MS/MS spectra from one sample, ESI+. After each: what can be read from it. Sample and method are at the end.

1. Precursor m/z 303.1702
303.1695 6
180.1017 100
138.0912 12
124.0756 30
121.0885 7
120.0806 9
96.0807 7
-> The ion is C17H23N2O3+. Observed at 4.5 min.
Peaks: 303.1695 C17H23N2O3+ (precursor); 180.1017 C10H14NO2+; 138.0912 C8H12NO+; 124.0756 C7H10NO+; 120.0806 C8H10N+; 96.0807 C6H10N+

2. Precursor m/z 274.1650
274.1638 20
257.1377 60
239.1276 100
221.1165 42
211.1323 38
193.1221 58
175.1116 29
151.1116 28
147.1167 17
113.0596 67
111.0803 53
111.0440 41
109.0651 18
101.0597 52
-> Ion C13H24NO5+, likely [M+NH4]+ of C13H20O5; structure open. Observed at 4.6 min.
Peaks: 274.1638 C13H24NO5+ (precursor); 257.1377 C13H21O5+; 239.1276 C13H19O4+; 221.1165 C13H17O3+; 211.1323 C12H19O3+; 193.1221 C12H17O2+; 175.1116 C12H15O+; 151.1116 C10H15O+; 147.1167 C11H15+; 113.0596 C6H9O2+; 111.0803 C7H11O+; 111.0440 C6H7O2+; 109.0651 C7H9O+; 101.0597 C5H9O2+
Candidates for C13H20O5 [M+NH4]+, with the chance of each: CC1CC(C)(C2OC(=O)C(C)C(O)C2C)OC1=O 37%; CC(=O)C1(C)CC2(O)CC(C)(C(C)=O)OC2(C)O1 8%; other 55%

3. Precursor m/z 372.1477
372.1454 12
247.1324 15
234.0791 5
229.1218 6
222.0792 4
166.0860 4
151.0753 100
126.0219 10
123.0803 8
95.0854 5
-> Ion C17H26NO6S+, likely [M+H]+ of C17H25NO6S; structure open. Class: Benzopyrans. Observed at 4.6 min.
Peaks: 372.1454 C17H26NO6S+ (precursor); 247.1324 C15H19O3+; 234.0791 C9H16NO4S+; 229.1218 C15H17O2+; 222.0792 C8H16NO4S+; 166.0860 C9H12NO2+; 151.0753 C9H11O2+; 126.0219 C2H8NO3S+; 123.0803 C8H11O+; 95.0854 C7H11+
Candidates for C17H25NO6S [M+H]+, with the chance of each: Cc1c(O)cc2c(c1C)OC(C)(CCC(=O)NCCS(=O)(=O)O)CC2 (in silico) 20%; other 80%

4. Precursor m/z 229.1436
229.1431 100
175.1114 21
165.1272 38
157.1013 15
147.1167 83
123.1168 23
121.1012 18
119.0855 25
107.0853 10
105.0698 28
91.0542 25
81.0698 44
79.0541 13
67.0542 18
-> C12H20O4, seen as [M+H]+: FA 12:2;O2. Observed at 4.6 min.
Peaks: 229.1431 C12H21O4+ (precursor); 175.1114 C12H15O+; 165.1272 C11H17O+; 157.1013 C12H13+; 147.1167 C11H15+; 123.1168 C9H15+; 121.1012 C9H13+; 119.0855 C9H11+; 107.0853 C8H11+; 105.0698 C8H9+; 91.0542 C7H7+; 81.0698 C6H9+; 79.0541 C6H7+; 67.0542 C5H7+

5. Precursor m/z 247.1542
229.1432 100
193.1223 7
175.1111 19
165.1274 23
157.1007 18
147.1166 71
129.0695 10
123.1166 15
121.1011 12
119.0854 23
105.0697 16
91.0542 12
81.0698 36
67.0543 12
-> Ion C12H23O5+, likely [M+H]+ of C12H22O5; structure open. Observed at 4.6 min.
Peaks: 229.1432 C12H21O4+; 193.1223 C12H17O2+; 175.1111 C12H15O+; 165.1274 C11H17O+; 157.1007 C12H13+; 147.1166 C11H15+; 129.0695 C10H9+; 123.1166 C9H15+; 121.1011 C9H13+; 119.0854 C9H11+; 105.0697 C8H9+; 91.0542 C7H7+; 81.0698 C6H9+; 67.0543 C5H7+
Candidates for C12H22O5 [M+H]+, with the chance of each: 3-hydroxydodecanedioic acid, O=C(O)CCCCCCCCC(O)CC(=O)O 23%; 4-hydroxydodecanedioic acid, O=C(O)CCCCCCCC(O)CCC(=O)O (in silico) 7%; 5-hydroxydodecanedioic acid, O=C(O)CCCCCCC(O)CCCC(=O)O 5%; 6-hydroxydodecanedioic acid, O=C(O)CCCCCC(O)CCCCC(=O)O 4%; other 61%

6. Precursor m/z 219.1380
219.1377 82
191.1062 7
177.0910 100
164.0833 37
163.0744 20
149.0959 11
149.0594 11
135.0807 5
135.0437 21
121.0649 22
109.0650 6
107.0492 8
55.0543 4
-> The ion is C14H19O2+. Observed at 4.7 min.
Peaks: 219.1377 C14H19O2+ (precursor); 191.1062 C12H15O2+; 177.0910 C11H13O2+; 164.0833 C10H12O2+•; 163.0744 C10H11O2+; 149.0959 C10H13O+; 149.0594 C9H9O2+; 135.0807 C9H11O+; 135.0437 C8H7O2+; 121.0649 C8H9O+; 109.0650 C7H9O+; 107.0492 C7H7O+; 55.0543 C4H7+
Candidates for C14H18O2 [M+H]+, with the chance of each: 2,2,7,7-tetramethyl-3,6-dihydrofuro[3,2-g][1]benzofuran, CC1(C)Cc2ccc3c(c2O1)OC(C)(C)C3 12%; 3,8-dimethyl-2,3,4,7,8,9-hexahydropyrano[2,3-g]chromene, CC1COc2cc3c(cc2C1)OCC(C)C3 5%; 2,2-dimethyl-7-(2-methylprop-2-enoxy)-3H-1-benzofuran, C=C(C)COc1cccc2c1OC(C)(C)C2 4%; other 79%

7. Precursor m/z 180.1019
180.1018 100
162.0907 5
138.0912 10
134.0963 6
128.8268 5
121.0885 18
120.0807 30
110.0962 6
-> The ion is C10H14NO2+. Observed at 4.7 min.
Peaks: 180.1018 C10H14NO2+ (precursor); 162.0907 C10H12NO+; 138.0912 C8H12NO+; 134.0963 C9H12N+; 121.0885 C8H11N+•; 120.0807 C8H10N+; 110.0962 C7H12N+

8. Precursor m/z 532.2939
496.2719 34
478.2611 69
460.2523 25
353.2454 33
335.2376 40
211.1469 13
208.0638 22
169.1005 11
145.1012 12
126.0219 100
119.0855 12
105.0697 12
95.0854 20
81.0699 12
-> Ion C26H46NO8S+, likely [M+H]+ of C26H45NO8S; structure open. Observed at 4.7 min.
Peaks: 496.2719 C26H42NO6S+; 478.2611 C26H40NO5S+; 460.2523 C26H38NO4S+; 353.2454 C24H33O2+; 335.2376 C24H31O+; 211.1469 C16H19+; 208.0638 C7H14NO4S+; 169.1005 C13H13+; 145.1012 C11H13+; 126.0219 C2H8NO3S+; 119.0855 C9H11+; 105.0697 C8H9+; 95.0854 C7H11+; 81.0699 C6H9+
Candidates for C26H45NO8S [M+H]+, with the chance of each: CC(CCC(=O)NCCS(=O)(=O)O)C1CCC2C3C(O)CC4C(O)C(O)CCC4(C)C3CC(O)C12C 9%; CC(CCC(=O)NCCS(=O)(=O)O)C1CCC2(O)C3C(O)CC4CC(O)CC(O)C4(C)C3CCC12C 5%; CC(CC(O)C(=O)NCCS(=O)(=O)O)C1CC(O)C2C3C(O)CC4CC(O)CCC4(C)C3CCC12C 5%; CC(CCC(=O)NCCS(=O)(=O)O)C1CCC2C3C(O)C(O)C4CC(O)CCC4(C)C3CC(O)C12C (in silico) 3%; other 78%

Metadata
Source: Mus musculus
Mass spectrometer: Q Exactive
Title: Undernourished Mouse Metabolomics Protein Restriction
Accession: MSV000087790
